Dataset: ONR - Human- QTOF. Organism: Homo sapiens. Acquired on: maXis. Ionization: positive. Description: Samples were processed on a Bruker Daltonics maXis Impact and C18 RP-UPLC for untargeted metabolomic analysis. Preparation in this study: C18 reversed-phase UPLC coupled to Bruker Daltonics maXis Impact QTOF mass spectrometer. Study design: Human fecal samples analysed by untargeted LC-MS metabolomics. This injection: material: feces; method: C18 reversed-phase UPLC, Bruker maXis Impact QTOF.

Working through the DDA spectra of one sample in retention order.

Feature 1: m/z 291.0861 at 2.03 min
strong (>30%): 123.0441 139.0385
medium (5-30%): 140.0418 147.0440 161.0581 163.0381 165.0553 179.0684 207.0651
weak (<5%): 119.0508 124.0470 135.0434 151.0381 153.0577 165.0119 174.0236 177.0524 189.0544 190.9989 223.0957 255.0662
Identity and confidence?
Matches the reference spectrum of epicatechin. Formula C15H14O6, ion [M+H]+, structure Oc1cc(O)c2c(c1)OC(c1ccc(O)c(O)c1)C(O)C2. Alternative with the same formula: 3`,4,4`,5,7-Pentahydroxyflavan (Oc1cc(O)c2c(c1)OC(c1ccc(O)c(O)c1)CC2O).
Peak assignments: 123.0441 = C7H7O2+; 135.0434 = C8H7O2+; 139.0385 = C7H7O3+; 147.0440 = C9H7O2+; 151.0381 = C8H7O3+; 163.0381 = C9H7O3+; 165.0553 = C9H9O3+; 189.0544 = C11H9O3+; 207.0651 = C11H11O4+ (loss of C4H4O2)

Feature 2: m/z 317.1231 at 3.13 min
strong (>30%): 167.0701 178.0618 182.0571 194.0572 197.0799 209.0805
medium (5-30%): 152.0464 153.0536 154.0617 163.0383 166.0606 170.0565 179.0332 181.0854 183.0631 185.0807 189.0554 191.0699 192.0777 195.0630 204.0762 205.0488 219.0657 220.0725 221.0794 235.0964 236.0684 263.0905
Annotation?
Likely formula C14H20O8 ([M+H]+, ion C14H21O8+).
Peak assignments: 152.0464 = C8H8O3+•; 153.0536 = C8H9O3+; 163.0383 = C9H7O3+; 167.0701 = C9H11O3+; 170.0565 = C8H10O4+•; 178.0618 = C10H10O3+•; 181.0854 = C10H13O3+; 182.0571 = C9H10O4+•; 185.0807 = C9H13O4+; 189.0554 = C11H9O3+; 191.0699 = C11H11O3+; 192.0777 = C11H12O3+•; 194.0572 = C10H10O4+•; 197.0799 = C10H13O4+; 205.0488 = C11H9O4+; 209.0805 = C11H13O4+; 219.0657 = C12H11O4+ (loss of C2H10O4); 220.0725 = C12H12O4+•; 235.0964 = C13H15O4+ (loss of CH6O4); 263.0905 = C14H15O5+ (loss of 3 H2O)

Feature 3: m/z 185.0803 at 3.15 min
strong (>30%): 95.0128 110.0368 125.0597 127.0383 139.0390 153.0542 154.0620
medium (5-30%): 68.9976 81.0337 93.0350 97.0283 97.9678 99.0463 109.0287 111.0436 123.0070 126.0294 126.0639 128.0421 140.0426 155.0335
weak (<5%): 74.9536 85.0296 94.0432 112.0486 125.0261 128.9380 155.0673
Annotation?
Ion formula C9H13O4+; adduct and structure open.
Peak assignments: 68.9976 = C3HO2+; 81.0337 = C5H5O+; 95.0128 = C5H3O2+ (loss of C4H10O2); 97.0283 = C5H5O2+ (loss of C4H8O2); 109.0287 = C6H5O2+ (loss of C3H8O2); 110.0368 = C6H6O2+•; 111.0436 = C6H7O2+ (loss of C3H6O2); 125.0597 = C7H9O2+ (loss of C2H4O2); 127.0383 = C6H7O3+ (loss of C3H6O); 139.0390 = C7H7O3+ (loss of C2H6O); 153.0542 = C8H9O3+ (loss of CH4O); 154.0620 = C8H10O3+•; 155.0335 = C7H7O4+ (loss of C2H6)

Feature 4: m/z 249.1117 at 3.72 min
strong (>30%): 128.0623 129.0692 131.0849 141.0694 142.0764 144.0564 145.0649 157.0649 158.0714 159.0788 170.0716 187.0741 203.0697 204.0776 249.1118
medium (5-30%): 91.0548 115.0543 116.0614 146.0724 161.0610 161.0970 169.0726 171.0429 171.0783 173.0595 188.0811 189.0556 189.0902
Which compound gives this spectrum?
Ion formula C14H17O4+; adduct and structure open.
Peak assignments: 91.0548 = C7H7+; 115.0543 = C9H7+; 116.0614 = C9H8+•; 128.0623 = C10H8+•; 129.0692 = C10H9+; 131.0849 = C10H11+; 141.0694 = C11H9+; 144.0564 = C10H8O+•; 145.0649 = C10H9O+; 146.0724 = C10H10O+•; 157.0649 = C11H9O+ (loss of C3H8O3); 170.0716 = C12H10O+•; 173.0595 = C11H9O2+ (loss of C3H8O2); 189.0902 = C12H13O2+ (loss of C2H4O2); 203.0697 = C12H11O3+ (loss of C2H6O); 204.0776 = C12H12O3+•; 249.1118 = precursor

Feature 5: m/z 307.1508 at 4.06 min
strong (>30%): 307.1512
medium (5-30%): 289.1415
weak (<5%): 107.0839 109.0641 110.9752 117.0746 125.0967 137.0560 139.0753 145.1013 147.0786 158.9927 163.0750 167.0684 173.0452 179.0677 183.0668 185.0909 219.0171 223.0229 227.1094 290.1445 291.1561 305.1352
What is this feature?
Ion formula C15H24NaO5+; adduct and structure open.
Peak assignments: 109.0641 = C7H9O+; 125.0967 = C8H13O+; 139.0753 = C8H11O2+; 145.1013 = C11H13+; 147.0786 = C8H12NaO+; 163.0750 = C10H11O2+; 167.0684 = C7H12NaO3+; 173.0452 = C7H9O5+; 179.0677 = C8H12NaO3+; 289.1415 = C15H22NaO4+ (loss of H2O); 307.1512 = precursor

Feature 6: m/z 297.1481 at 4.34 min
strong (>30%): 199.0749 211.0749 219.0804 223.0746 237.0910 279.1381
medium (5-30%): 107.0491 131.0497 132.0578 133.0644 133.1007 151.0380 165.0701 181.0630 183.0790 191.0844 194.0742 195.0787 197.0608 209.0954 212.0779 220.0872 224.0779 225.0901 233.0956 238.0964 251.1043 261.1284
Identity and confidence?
Ion formula C19H21O3+; adduct and structure open.
Peak assignments: 107.0491 = C7H7O+; 131.0497 = C9H7O+; 132.0578 = C9H8O+•; 133.0644 = C9H9O+; 133.1007 = C10H13+; 151.0380 = C8H7O3+; 165.0701 = C13H9+; 199.0749 = C13H11O2+ (loss of C6H10O); 209.0954 = C15H13O+ (loss of C4H8O2); 211.0749 = C14H11O2+ (loss of C5H10O); 219.0804 = C16H11O+ (loss of C3H10O2); 220.0872 = C16H12O+•; 223.0746 = C15H11O2+ (loss of C4H10O); 225.0901 = C15H13O2+ (loss of C4H8O); 233.0956 = C17H13O+ (loss of C2H8O2); 237.0910 = C16H13O2+ (loss of C3H8O); 261.1284 = C19H17O+ (loss of 2 H2O); 279.1381 = C19H19O2+ (loss of H2O)

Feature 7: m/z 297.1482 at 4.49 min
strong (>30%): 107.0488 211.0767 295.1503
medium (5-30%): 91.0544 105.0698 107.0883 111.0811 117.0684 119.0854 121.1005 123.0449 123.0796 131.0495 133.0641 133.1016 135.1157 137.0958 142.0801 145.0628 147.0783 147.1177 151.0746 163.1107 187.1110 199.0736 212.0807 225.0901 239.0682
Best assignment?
Ion formula C19H21O3+; adduct and structure open.
Peak assignments: 91.0544 = C7H7+; 105.0698 = C8H9+; 107.0488 = C7H7O+; 111.0811 = C7H11O+; 119.0854 = C9H11+; 121.1005 = C9H13+; 123.0449 = C7H7O2+; 123.0796 = C8H11O+; 131.0495 = C9H7O+; 133.0641 = C9H9O+; 133.1016 = C10H13+; 137.0958 = C9H13O+; 147.1177 = C11H15+; 151.0746 = C9H11O2+; 163.1107 = C11H15O+; 187.1110 = C13H15O+; 225.0901 = C15H13O2+ (loss of C4H8O)

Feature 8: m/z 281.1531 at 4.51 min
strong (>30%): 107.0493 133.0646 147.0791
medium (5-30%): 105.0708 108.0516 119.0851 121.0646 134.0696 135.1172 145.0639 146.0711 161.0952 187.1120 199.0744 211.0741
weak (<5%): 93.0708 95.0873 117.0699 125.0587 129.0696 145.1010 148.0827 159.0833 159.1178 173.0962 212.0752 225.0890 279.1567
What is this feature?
Ion formula C19H21O2+; adduct and structure open.
Peak assignments: 105.0708 = C8H9+; 107.0493 = C7H7O+; 117.0699 = C9H9+; 119.0851 = C9H11+; 121.0646 = C8H9O+; 133.0646 = C9H9O+; 135.1172 = C10H15+; 145.0639 = C10H9O+; 161.0952 = C11H13O+; 173.0962 = C12H13O+; 187.1120 = C13H15O+ (loss of C6H6O); 199.0744 = C13H11O2+ (loss of C6H10)

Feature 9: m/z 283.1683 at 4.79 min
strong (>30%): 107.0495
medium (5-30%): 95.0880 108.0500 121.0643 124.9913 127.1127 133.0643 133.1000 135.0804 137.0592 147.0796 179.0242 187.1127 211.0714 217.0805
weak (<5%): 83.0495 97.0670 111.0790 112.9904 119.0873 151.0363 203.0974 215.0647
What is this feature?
Ion formula C19H23O2+; adduct and structure open.
Peak assignments: 83.0495 = C5H7O+; 107.0495 = C7H7O+; 121.0643 = C8H9O+; 133.0643 = C9H9O+; 135.0804 = C9H11O+; 137.0592 = C8H9O2+; 147.0796 = C10H11O+

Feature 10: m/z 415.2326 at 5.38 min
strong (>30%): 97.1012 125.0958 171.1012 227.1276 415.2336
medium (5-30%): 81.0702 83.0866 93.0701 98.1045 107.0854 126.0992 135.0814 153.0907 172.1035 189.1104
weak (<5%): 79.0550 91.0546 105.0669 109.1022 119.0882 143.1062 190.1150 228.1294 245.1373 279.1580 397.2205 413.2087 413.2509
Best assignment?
Ion formula C21H35O8+; adduct and structure open.
Peak assignments: 81.0702 = C6H9+; 93.0701 = C7H9+; 97.1012 = C7H13+; 107.0854 = C8H11+; 125.0958 = C8H13O+; 153.0907 = C9H13O2+; 171.1012 = C9H15O3+; 227.1276 = C12H19O4+; 245.1373 = C12H21O5+; 397.2205 = C21H33O7+ (loss of H2O); 415.2336 = precursor

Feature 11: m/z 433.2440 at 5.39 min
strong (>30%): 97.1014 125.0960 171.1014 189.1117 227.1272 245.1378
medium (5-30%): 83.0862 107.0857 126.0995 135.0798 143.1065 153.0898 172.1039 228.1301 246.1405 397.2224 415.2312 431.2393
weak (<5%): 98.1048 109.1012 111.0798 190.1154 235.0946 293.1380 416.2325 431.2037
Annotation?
Ion formula probably C21H37O9+.
Peak assignments: 83.0862 = C6H11+; 97.1014 = C7H13+; 107.0857 = C8H11+; 125.0960 = C8H13O+; 135.0798 = C9H11O+; 143.1065 = C8H15O2+; 171.1014 = C9H15O3+; 189.1117 = C9H17O4+; 227.1272 = C12H19O4+; 245.1378 = C12H21O5+; 397.2224 = C21H33O7+ (loss of 2 H2O); 415.2312 = C21H35O8+ (loss of H2O)

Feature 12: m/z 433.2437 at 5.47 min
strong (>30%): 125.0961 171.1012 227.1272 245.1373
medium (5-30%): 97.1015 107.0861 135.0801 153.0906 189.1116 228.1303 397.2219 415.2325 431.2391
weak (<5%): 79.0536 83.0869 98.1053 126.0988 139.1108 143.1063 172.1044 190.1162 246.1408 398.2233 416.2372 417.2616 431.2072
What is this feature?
Ion formula probably C21H37O9+.
Peak assignments: 97.1015 = C7H13+; 107.0861 = C8H11+; 125.0961 = C8H13O+; 135.0801 = C9H11O+; 153.0906 = C9H13O2+; 171.1012 = C9H15O3+; 189.1116 = C9H17O4+; 227.1272 = C12H19O4+; 245.1373 = C12H21O5+; 397.2219 = C21H33O7+ (loss of 2 H2O); 415.2325 = C21H35O8+ (loss of H2O)

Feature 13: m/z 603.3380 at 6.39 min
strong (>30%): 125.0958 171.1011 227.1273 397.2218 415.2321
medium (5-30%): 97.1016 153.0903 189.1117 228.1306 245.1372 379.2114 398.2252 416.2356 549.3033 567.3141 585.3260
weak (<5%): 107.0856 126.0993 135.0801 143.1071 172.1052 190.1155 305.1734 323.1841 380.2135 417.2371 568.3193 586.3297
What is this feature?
Ion formula probably C30H51O12+.
Peak assignments: 97.1016 = C7H13+; 107.0856 = C8H11+; 125.0958 = C8H13O+; 153.0903 = C9H13O2+; 171.1011 = C9H15O3+; 189.1117 = C9H17O4+; 227.1273 = C12H19O4+; 245.1372 = C12H21O5+; 379.2114 = C21H31O6+; 397.2218 = C21H33O7+; 415.2321 = C21H35O8+; 549.3033 = C30H45O9+ (loss of 3 H2O); 567.3141 = C30H47O10+ (loss of 2 H2O); 585.3260 = C30H49O11+ (loss of H2O)

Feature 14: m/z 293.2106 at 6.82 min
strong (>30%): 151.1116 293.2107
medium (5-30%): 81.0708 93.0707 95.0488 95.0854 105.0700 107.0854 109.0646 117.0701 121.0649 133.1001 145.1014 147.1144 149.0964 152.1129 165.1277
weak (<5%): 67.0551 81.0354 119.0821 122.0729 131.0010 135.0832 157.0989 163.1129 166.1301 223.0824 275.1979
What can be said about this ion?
Ion formula C18H29O3+; adduct and structure open.
Peak assignments: 67.0551 = C5H7+; 81.0708 = C6H9+; 93.0707 = C7H9+; 95.0488 = C6H7O+; 95.0854 = C7H11+; 105.0700 = C8H9+; 107.0854 = C8H11+; 109.0646 = C7H9O+; 117.0701 = C9H9+; 121.0649 = C8H9O+; 133.1001 = C10H13+; 145.1014 = C11H13+; 149.0964 = C10H13O+; 151.1116 = C10H15O+; 165.1277 = C11H17O+; 293.2107 = precursor

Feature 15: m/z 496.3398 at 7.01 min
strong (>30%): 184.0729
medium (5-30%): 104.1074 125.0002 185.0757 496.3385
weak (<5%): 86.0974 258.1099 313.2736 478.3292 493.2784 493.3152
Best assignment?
lysophosphatidylcholine; LPC 16:0; C24H50NO7P; [M+H]+. The spectrum gives chain length, not branching or attachment site.
Peak assignments: 86.0974 = C5H12N+; 104.1074 = C5H14NO+; 125.0002 = C2H6O4P+; 184.0729 = C5H15NO4P+; 313.2736 = C19H37O3+; 478.3292 = C24H49NO6P+ (loss of H2O); 496.3385 = precursor

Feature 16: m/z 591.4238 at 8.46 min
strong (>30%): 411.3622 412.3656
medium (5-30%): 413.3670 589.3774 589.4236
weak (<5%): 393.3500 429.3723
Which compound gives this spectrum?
Likely formula C35H58O7 ([M+H]+, ion C35H59O7+).
Peak assignments: 411.3622 = C29H47O+; 429.3723 = C29H49O2+
Structure candidates for C35H58O7 [M+H]+, most likely first: CCC(CCC(C)C1CCC2C3C(=O)C=C4CC(OC5OC(CO)C(O)C(O)C5O)CCC4(C)C3CCC12C)C(C)C 0.47; none of these 0.53

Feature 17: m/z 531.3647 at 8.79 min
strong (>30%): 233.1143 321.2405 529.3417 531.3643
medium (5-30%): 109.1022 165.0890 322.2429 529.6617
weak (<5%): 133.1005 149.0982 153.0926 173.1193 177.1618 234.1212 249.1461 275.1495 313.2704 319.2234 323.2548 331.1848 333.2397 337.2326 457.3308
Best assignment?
Likely formula C30H52O6 ([M+Na]+, ion C30H52NaO6+).
Peak assignments: 133.1005 = C10H13+; 165.0890 = C8H14NaO2+; 233.1143 = C12H18NaO3+; 249.1461 = C13H22NaO3+; 275.1495 = C13H23O6+; 319.2234 = C18H32NaO3+; 321.2405 = C18H34NaO3+; 323.2548 = C18H36NaO3+; 333.2397 = C19H34NaO3+; 457.3308 = C29H45O4+ (loss of CH7NaO2); 531.3643 = precursor

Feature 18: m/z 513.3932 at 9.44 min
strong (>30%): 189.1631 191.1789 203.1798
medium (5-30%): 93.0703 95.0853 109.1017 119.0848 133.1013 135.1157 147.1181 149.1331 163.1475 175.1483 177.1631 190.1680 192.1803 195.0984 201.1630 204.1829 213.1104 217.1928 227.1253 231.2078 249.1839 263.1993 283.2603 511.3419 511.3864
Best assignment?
Ion formula C33H53O4+; adduct and structure open.
Peak assignments: 93.0703 = C7H9+; 95.0853 = C7H11+; 109.1017 = C8H13+; 119.0848 = C9H11+; 133.1013 = C10H13+; 149.1331 = C11H17+; 163.1475 = C12H19+; 175.1483 = C13H19+; 177.1631 = C13H21+; 189.1631 = C14H21+; 191.1789 = C14H23+; 201.1630 = C15H21+; 203.1798 = C15H23+; 249.1839 = C16H25O2+; 263.1993 = C17H27O2+

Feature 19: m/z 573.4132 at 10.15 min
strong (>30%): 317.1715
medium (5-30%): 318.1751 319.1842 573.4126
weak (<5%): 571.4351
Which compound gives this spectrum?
Likely formula C33H58O6 ([M+Na]+, ion C33H58NaO6+).
Peak assignments: 317.1715 = C17H26NaO4+; 573.4126 = precursor

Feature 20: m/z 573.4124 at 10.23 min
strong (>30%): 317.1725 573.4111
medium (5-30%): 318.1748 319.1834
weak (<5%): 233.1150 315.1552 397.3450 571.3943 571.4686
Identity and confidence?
Likely formula C33H58O6 ([M+Na]+, ion C33H58NaO6+).
Peak assignments: 317.1725 = C17H26NaO4+; 573.4111 = precursor

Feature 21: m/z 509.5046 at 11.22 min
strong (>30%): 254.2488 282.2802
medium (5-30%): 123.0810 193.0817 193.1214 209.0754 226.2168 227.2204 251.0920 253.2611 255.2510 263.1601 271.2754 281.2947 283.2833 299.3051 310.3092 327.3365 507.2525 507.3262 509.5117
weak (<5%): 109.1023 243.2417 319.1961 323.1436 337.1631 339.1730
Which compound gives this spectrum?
Likely formula C32H64N2O2 ([M+H]+, ion C32H65N2O2+). Class: Fatty Acyls.
Peak assignments: 123.0810 = C8H11O+; 193.1214 = C12H17O2+; 226.2168 = C14H28NO+; 254.2488 = C16H32NO+; 271.2754 = C16H35N2O+; 281.2947 = C18H37N2+; 299.3051 = C18H39N2O+; 310.3092 = C20H40NO+; 327.3365 = C20H43N2O+
Structure candidates for C32H64N2O2 [M+H]+, most likely first: N-[2-(tetradecanoylamino)ethyl]hexadecanamide, CCCCCCCCCCCCCCCC(=O)NCCNC(=O)CCCCCCCCCCCCC 0.50; none of these 0.50

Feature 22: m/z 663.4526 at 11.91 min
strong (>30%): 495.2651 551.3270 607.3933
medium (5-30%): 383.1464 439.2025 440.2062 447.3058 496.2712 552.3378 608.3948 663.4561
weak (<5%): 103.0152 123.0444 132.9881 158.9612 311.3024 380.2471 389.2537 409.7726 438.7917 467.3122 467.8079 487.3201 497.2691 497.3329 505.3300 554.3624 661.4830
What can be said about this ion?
[M+H]+, C42H63O4P, CC(C)(C)c1ccc(OP(=O)(Oc2ccc(C(C)(C)C)cc2C(C)(C)C)Oc2ccc(C(C)(C)C)cc2C(C)(C)C)c(C(C)(C)C)c1, Tris(2,4-di-tert-butylphenyl)phosphate [level 2] Regioisomers cannot be ruled out by MS2.
Peak assignments: 439.2025 = C26H32O4P+; 495.2651 = C30H40O4P+; 551.3270 = C34H48O4P+; 552.3378 = C34H49O4P+•; 607.3933 = C38H56O4P+ (loss of C4H8); 663.4561 = precursor
